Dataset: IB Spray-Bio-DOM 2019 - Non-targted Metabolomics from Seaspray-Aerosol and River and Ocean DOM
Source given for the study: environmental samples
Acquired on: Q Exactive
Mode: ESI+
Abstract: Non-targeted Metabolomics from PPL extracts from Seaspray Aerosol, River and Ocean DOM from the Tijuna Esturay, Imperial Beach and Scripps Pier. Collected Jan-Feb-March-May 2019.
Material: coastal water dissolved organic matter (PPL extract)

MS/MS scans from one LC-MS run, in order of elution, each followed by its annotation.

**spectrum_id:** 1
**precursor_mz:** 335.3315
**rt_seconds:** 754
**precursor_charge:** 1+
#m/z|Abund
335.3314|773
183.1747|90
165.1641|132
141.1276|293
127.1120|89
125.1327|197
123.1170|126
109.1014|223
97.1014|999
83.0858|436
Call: Peaks explained: 141.1276 C9H17O+, 97.1014 C7H13+, 83.0858 C6H11+. The ion is C23H43O+. Confidence 0.91.

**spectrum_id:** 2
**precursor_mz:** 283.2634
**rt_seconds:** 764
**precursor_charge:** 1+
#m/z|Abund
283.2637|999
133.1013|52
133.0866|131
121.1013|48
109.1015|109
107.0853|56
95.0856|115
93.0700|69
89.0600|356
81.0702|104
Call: The ion is C18H35O2+. Confidence 0.90.

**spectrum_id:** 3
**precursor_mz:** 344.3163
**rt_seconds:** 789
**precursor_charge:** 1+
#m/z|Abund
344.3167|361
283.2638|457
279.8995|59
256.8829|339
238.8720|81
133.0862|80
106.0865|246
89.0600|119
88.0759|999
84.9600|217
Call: Likely formula C20H41NO3 ([M+H]+, ion C20H42NO3+). Likely class: Fatty Acyls. Confidence 0.95.
Chance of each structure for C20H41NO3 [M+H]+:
N,N-bis(2-hydroxyethyl)hexadecanamide, CCCCCCCCCCCCCCCC(=O)N(CCO)CCO 21%
2-(2-hydroxyethylamino)ethyl hexadecanoate, CCCCCCCCCCCCCCCC(=O)OCCNCCO (in silico) 4%
other 75%

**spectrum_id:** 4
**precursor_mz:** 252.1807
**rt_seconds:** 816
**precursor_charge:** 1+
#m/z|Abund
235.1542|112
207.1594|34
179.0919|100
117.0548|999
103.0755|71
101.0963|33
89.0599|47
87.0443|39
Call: Fragment formulas: 235.1542 C11H23O5+, 117.0548 C5H9O3+. The ion is C11H26NO5+. Likely class: Carboxylic acids and derivatives. Confidence 1.00.

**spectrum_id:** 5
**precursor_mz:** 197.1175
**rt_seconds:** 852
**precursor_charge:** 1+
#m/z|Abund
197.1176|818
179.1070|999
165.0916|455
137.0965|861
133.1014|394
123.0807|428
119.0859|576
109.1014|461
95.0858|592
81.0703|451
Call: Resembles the [M+H]+ spectrum of Methyl jasmonate (CCC=CCC1C(=O)CCC1CC(=O)OC, m/z 225.1485); the precursor differs by -C2H4. Formula C11H16O3, [M+H]+. The link is tentative.
